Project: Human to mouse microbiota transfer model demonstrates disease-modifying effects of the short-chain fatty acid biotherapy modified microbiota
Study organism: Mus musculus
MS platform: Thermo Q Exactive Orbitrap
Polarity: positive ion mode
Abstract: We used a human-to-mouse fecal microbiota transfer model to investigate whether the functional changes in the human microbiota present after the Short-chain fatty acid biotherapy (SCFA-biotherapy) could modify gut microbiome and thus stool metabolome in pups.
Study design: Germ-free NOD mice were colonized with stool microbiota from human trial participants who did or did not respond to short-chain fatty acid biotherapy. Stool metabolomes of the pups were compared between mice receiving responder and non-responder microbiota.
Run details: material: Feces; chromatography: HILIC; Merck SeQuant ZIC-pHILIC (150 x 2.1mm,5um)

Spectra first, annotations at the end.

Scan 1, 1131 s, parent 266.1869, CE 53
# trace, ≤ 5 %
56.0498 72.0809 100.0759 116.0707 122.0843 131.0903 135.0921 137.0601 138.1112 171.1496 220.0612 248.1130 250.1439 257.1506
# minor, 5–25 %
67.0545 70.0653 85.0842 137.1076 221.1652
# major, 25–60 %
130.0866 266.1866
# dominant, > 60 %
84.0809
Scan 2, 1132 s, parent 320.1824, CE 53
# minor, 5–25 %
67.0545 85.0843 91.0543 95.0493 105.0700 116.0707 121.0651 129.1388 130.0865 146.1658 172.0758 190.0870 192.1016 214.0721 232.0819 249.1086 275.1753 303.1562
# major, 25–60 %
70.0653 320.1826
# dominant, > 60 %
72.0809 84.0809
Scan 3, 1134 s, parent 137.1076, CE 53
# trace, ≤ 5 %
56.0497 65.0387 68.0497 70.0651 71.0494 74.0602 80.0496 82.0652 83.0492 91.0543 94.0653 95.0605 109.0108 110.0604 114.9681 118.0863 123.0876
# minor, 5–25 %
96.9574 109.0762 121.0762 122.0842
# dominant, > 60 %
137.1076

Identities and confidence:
1 (266.1869): Ion formula C14H24N3O2+; adduct and structure open. Class: Carboxylic acids and derivatives.
Peak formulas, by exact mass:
67.0545 C5H7+ (C9H17N3O2 lost)
70.0653 C4H8N+ (C10H16N2O2 lost)
84.0809 C5H10N+ (C9H14N2O2 lost)
130.0866 C6H12NO2+ (C8H12N2 lost)
137.1076 C8H13N2+ (C6H11NO2 lost)
221.1652 C13H21N2O+ (CH3NO lost)
266.1866 C14H24N3O2+ precursor
2 (320.1824): Best ion formula, uncertain: C13H26N3O6+. Class: Carboxylic acids and derivatives.
Peak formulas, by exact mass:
67.0545 C5H7+
70.0653 C4H8N+
72.0809 C4H10N+
84.0809 C5H10N+
91.0543 C7H7+
95.0493 C6H7O+
105.0700 C8H9+
116.0707 C5H10NO2+
121.0651 C8H9O+ (C5H17N3O5 lost)
129.1388 C7H17N2+ (C6H9NO6 lost)
130.0865 C6H12NO2+ (C7H14N2O4 lost)
146.1658 C7H20N3+ (C6H6O6 lost)
172.0758 C11H10NO+ (C2H16N2O5 lost)
190.0870 C11H12NO2+ (C2H14N2O4 lost)
192.1016 C11H14NO2+ (C2H12N2O4 lost)
232.0819 C9H14NO6+ (C4H12N2 lost)
249.1086 C9H17N2O6+ (C4H9N lost)
303.1562 C13H23N2O6+ (NH3 lost)
320.1826 C13H26N3O6+ precursor
3 (137.1076): Likely formula C8H12N2 ([M+H]+, ion C8H13N2+). Class: Diazines.
Peak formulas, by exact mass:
56.0497 C3H6N+ (C5H7N lost)
65.0387 C5H5+ (C3H8N2 lost)
68.0497 C4H6N+ (C4H7N lost)
70.0651 C4H8N+ (C4H5N lost)
80.0496 C5H6N+ (C3H7N lost)
82.0652 C5H8N+ (C3H5N lost)
91.0543 C7H7+ (CH6N2 lost)
94.0653 C6H8N+ (C2H5N lost)
95.0605 C5H7N2+ (C3H6 lost)
109.0762 C6H9N2+ (C2H4 lost)
121.0762 C7H9N2+ (CH4 lost)
122.0842 C7H10N2+•
137.1076 C8H13N2+ precursor
Possible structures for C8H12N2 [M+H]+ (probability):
2,3-Diethylpyrazine, CCc1nccnc1CC: 0.26
2-ethyl-3,5-dimethylpyrazine, CCc1ncc(C)nc1C: 0.24
3-Ethyl-2,5-dimethylpyrazine, CCc1nc(C)cnc1C: 0.10
none of these: 0.40
